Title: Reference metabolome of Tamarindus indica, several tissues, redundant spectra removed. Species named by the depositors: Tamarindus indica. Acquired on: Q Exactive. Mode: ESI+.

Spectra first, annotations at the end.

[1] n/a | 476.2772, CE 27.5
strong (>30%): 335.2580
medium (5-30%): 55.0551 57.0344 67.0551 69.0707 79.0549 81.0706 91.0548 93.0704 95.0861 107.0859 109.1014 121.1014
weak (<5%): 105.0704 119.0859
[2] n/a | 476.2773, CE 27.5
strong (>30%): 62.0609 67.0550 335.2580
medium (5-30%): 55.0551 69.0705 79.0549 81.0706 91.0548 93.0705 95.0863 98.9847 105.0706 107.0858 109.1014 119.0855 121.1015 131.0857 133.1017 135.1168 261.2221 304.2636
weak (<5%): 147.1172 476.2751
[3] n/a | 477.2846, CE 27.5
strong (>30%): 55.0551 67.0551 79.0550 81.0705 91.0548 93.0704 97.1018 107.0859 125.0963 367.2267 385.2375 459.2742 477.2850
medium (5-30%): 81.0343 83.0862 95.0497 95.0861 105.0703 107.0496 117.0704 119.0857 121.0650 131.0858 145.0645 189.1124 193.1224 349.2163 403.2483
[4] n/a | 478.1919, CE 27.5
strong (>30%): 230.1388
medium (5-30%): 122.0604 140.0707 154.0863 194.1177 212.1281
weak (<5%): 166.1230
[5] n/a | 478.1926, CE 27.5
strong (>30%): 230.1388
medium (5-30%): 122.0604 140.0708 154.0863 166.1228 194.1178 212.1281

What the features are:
1 (476.2772): [M+H]+ of LPE 18:3, C23H42NO7P (rule-based lipid annotation).
Peaks:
335.2580 = C21H35O3+ (C2H8NO4P lost)
121.1014 = C9H13+
119.0859 = C9H11+
109.1014 = C8H13+
107.0859 = C8H11+
105.0704 = C8H9+
95.0861 = C7H11+
93.0704 = C7H9+
91.0548 = C7H7+
81.0706 = C6H9+
79.0549 = C6H7+
69.0707 = C5H9+
67.0551 = C5H7+
57.0344 = C3H5O+
55.0551 = C4H7+
2 (476.2773): [M+H]+ of LPE 18:3, C23H42NO7P (rule-based lipid annotation).
Peaks:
476.2751 = C23H43NO7P+ precursor
335.2580 = C21H35O3+ (C2H8NO4P lost)
304.2636 = C20H34NO+ (C3H9O6P lost)
261.2221 = C18H29O+
147.1172 = C11H15+
135.1168 = C10H15+
133.1017 = C10H13+
131.0857 = C10H11+
121.1015 = C9H13+
119.0855 = C9H11+
109.1014 = C8H13+
107.0858 = C8H11+
105.0706 = C8H9+
98.9847 = H4O4P+
95.0863 = C7H11+
93.0705 = C7H9+
91.0548 = C7H7+
81.0706 = C6H9+
79.0549 = C6H7+
69.0705 = C5H9+
67.0550 = C5H7+
62.0609 = C2H8NO+
55.0551 = C4H7+
3 (477.2846): Composition C27H41O7+; not identified further.
Peaks:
477.2850 = C27H41O7+ precursor
459.2742 = C27H39O6+ (H2O lost)
403.2483 = C24H35O5+ (C3H6O2 lost)
385.2375 = C24H33O4+ (C3H8O3 lost)
367.2267 = C24H31O3+ (C3H10O4 lost)
349.2163 = C24H29O2+ (C3H12O5 lost)
193.1224 = C12H17O2+
189.1124 = C9H17O4+
145.0645 = C10H9O+
131.0858 = C10H11+
125.0963 = C8H13O+
121.0650 = C8H9O+
119.0857 = C9H11+
117.0704 = C9H9+
107.0859 = C8H11+
107.0496 = C7H7O+
105.0703 = C8H9+
97.1018 = C7H13+
95.0861 = C7H11+
95.0497 = C6H7O+
93.0704 = C7H9+
91.0548 = C7H7+
83.0862 = C6H11+
81.0705 = C6H9+
81.0343 = C5H5O+
79.0550 = C6H7+
67.0551 = C5H7+
55.0551 = C4H7+
4 (478.1919): Composition C20H32NO12+; not identified further.
Peaks:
230.1388 = C11H20NO4+
212.1281 = C11H18NO3+
194.1177 = C11H16NO2+
166.1230 = C10H16NO+
154.0863 = C8H12NO2+
140.0707 = C7H10NO2+
122.0604 = C7H8NO+
5 (478.1926): Composition C20H32NO12+; not identified further.
Peaks:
230.1388 = C11H20NO4+
212.1281 = C11H18NO3+
194.1178 = C11H16NO2+
166.1228 = C10H16NO+
154.0863 = C8H12NO2+
140.0708 = C7H10NO2+
122.0604 = C7H8NO+
